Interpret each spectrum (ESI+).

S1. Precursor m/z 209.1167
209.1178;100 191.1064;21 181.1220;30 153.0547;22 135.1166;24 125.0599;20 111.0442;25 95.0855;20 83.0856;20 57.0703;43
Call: Composition C12H17O3+; not identified further. Estimated probability 1.00. Eluted at 4.4 min.
Peak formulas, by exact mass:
m/z 57.0703 C4H9+
m/z 83.0856 C6H11+
m/z 95.0855 C7H11+
m/z 111.0442 C6H7O2+
m/z 125.0599 C7H9O2+
m/z 135.1166 C10H15+
m/z 153.0547 C8H9O3+
m/z 181.1220 C11H17O2+
m/z 191.1064 C12H15O2+
m/z 209.1178 C12H17O3+ (precursor)

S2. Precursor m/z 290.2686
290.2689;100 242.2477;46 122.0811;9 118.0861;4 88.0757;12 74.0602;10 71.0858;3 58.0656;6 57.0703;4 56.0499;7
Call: Composition C16H36NO3+; not identified further. Class: Organonitrogen compounds. Estimated probability 0.99. Eluted at 4.3 min.
Peak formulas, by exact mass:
m/z 56.0499 C3H6N+
m/z 57.0703 C4H9+
m/z 58.0656 C3H8N+
m/z 71.0858 C5H11+
m/z 74.0602 C3H8NO+
m/z 88.0757 C4H10NO+
m/z 118.0861 C5H12NO2+
m/z 122.0811 C4H12NO3+
m/z 242.2477 C15H32NO+
m/z 290.2689 C16H36NO3+ (precursor)

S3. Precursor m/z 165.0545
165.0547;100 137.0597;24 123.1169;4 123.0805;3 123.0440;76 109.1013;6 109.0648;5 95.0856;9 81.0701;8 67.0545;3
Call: Composition C9H9O3+; not identified further. Estimated probability 1.00. Eluted at 4.1 min.
Peak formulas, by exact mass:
m/z 67.0545 C5H7+
m/z 81.0701 C6H9+
m/z 109.0648 C7H9O+
m/z 123.0440 C7H7O2+
m/z 137.0597 C8H9O2+
m/z 165.0547 C9H9O3+ (precursor)

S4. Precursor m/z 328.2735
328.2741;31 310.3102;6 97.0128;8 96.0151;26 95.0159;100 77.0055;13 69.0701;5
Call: No confident match or formula. Eluted at 4.8 min.

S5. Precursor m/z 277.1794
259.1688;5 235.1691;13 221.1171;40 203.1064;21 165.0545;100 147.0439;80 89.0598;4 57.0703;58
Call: Composition C17H25O3+; not identified further. Class: Cinnamic acids and derivatives. Estimated probability 1.00. Eluted at 5.0 min.
Peak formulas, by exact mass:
m/z 57.0703 C4H9+
m/z 147.0439 C9H7O2+
m/z 165.0545 C9H9O3+
m/z 203.1064 C13H15O2+
m/z 221.1171 C13H17O3+
m/z 235.1691 C15H23O2+
m/z 259.1688 C17H23O2+

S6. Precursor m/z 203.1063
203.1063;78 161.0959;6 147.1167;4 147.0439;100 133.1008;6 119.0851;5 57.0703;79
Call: Composition C13H15O2+; not identified further. Estimated probability 0.99. Possibly an in-source product of S5. Eluted at 5.0 min.
Peak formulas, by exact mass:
m/z 57.0703 C4H9+
m/z 119.0851 C9H11+
m/z 133.1008 C10H13+
m/z 147.0439 C9H7O2+
m/z 147.1167 C11H15+
m/z 161.0959 C11H13O+
m/z 203.1063 C13H15O2+ (precursor)

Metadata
MS platform: Q Exactive
Run type: blank
Project: Bacteriophage
